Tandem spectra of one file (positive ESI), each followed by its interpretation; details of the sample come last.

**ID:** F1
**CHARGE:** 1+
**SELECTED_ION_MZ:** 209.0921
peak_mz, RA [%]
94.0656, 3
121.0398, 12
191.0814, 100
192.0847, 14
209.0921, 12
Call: Ion formula probably C10H13N2O3+. (p = 0.56). Retention 0.6 min.
Fragment ions: m/z 209.0921 C10H13N2O3+ (precursor); m/z 191.0814 C10H11N2O2+ (H2O lost); m/z 121.0398 C6H5N2O+ (C4H8O2 lost)

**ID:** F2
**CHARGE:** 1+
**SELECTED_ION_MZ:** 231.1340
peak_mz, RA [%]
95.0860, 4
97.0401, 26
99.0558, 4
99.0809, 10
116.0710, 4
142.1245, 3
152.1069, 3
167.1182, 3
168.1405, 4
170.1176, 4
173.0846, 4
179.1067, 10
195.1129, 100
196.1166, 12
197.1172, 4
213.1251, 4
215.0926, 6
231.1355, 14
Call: The ion is C10H19N2O4+. This ion alone may not settle the call. (p = 0.94). Retention 1.8 min.
Fragment ions: m/z 231.1355 C10H19N2O4+ (precursor); m/z 195.1129 C10H15N2O2+ (2 H2O lost); m/z 99.0809 C6H11O+ (C4H8N2O3 lost); m/z 97.0401 C4H5N2O+ (C6H14O3 lost)

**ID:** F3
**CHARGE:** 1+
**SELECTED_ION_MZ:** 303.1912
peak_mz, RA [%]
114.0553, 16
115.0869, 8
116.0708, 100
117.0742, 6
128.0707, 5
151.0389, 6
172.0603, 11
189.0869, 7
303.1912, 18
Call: Best formula C14H26N2O5 as [M+H]+; not identified further. Retention 1.4 min.
Fragment ions: m/z 303.1912 C14H27N2O5+ (precursor); m/z 189.0869 C7H13N2O4+ (C7H14O lost); m/z 172.0603 C7H10NO4+ (C7H17NO lost); m/z 151.0389 C8H7O3+ (C6H20N2O2 lost); m/z 128.0707 C6H10NO2+ (C8H17NO3 lost); m/z 116.0708 C5H10NO2+ (C9H17NO3 lost); m/z 115.0869 C5H11N2O+ (C9H16O4 lost); m/z 114.0553 C5H8NO2+ (C9H19NO3 lost)

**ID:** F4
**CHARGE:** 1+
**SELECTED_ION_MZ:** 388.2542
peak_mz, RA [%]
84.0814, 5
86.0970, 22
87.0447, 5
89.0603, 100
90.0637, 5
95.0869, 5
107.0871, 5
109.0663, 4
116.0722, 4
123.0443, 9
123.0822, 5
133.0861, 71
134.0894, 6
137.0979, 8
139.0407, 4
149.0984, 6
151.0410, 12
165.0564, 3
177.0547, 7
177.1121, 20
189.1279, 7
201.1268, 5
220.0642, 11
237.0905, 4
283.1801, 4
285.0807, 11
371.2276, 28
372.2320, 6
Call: The ion is C16H38NO9+. Likely class: Organooxygen compounds. (p = 0.99). Retention 2.2 min.
Fragment ions: m/z 371.2276 C16H35O9+ (NH3 lost); m/z 201.1268 C14H17O+ (C2H21NO8 lost); m/z 189.1279 C13H17O+ (C3H21NO8 lost); m/z 177.1121 C8H17O4+; m/z 177.0547 C10H9O3+; m/z 133.0861 C6H13O3+; m/z 123.0443 C7H7O2+; m/z 89.0603 C4H9O2+; m/z 87.0447 C4H7O2+

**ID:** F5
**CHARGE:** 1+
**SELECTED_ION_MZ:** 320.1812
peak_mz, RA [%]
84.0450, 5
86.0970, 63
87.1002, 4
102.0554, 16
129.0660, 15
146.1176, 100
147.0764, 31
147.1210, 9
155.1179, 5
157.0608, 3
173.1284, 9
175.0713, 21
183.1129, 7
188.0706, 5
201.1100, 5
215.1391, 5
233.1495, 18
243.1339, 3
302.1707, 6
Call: C13H26N3O6+; most likely C13H25N3O6 as [M+H]+. No structure assigned. Likely class: Polypeptides. (p = 1.00). Retention 1.9 min.
Fragment ions: m/z 302.1707 C13H24N3O5+ (H2O lost); m/z 233.1495 C10H21N2O4+ (C3H5NO2 lost); m/z 215.1391 C10H19N2O3+ (C3H7NO3 lost); m/z 188.0706 C11H10NO2+ (C2H16N2O4 lost); m/z 183.1129 C9H15N2O2+ (C4H11NO4 lost); m/z 175.0713 C6H11N2O4+ (C7H15NO2 lost); m/z 173.1284 C8H17N2O2+ (C5H9NO4 lost); m/z 155.1179 C8H15N2O+ (C5H11NO5 lost); m/z 147.0764 C5H11N2O3+ (C8H15NO3 lost); m/z 146.1176 C7H16NO2+ (C6H10N2O4 lost); m/z 129.0660 C5H9N2O2+ (C8H17NO4 lost); m/z 102.0554 C4H8NO2+; m/z 86.0970 C5H12N+; m/z 84.0450 C4H6NO+
Chance of each structure for C13H25N3O6 [M+H]+: COC(=O)C(CC(C)C)NC(=O)C(CO)NC(=O)C(N)CO (in silico): 0.19; CCC(C)C(NC(=O)C(CO)NC(=O)C(N)CO)C(=O)OC (in silico): 0.03; none of these: 0.78

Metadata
Listed for the study as a whole: Homo sapiens, environmental samples
Instrument: Orbitrap (Q-Exactive)
Study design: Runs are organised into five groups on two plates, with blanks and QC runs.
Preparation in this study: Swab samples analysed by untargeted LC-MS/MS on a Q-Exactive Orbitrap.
This injection: material: swab
MassIVE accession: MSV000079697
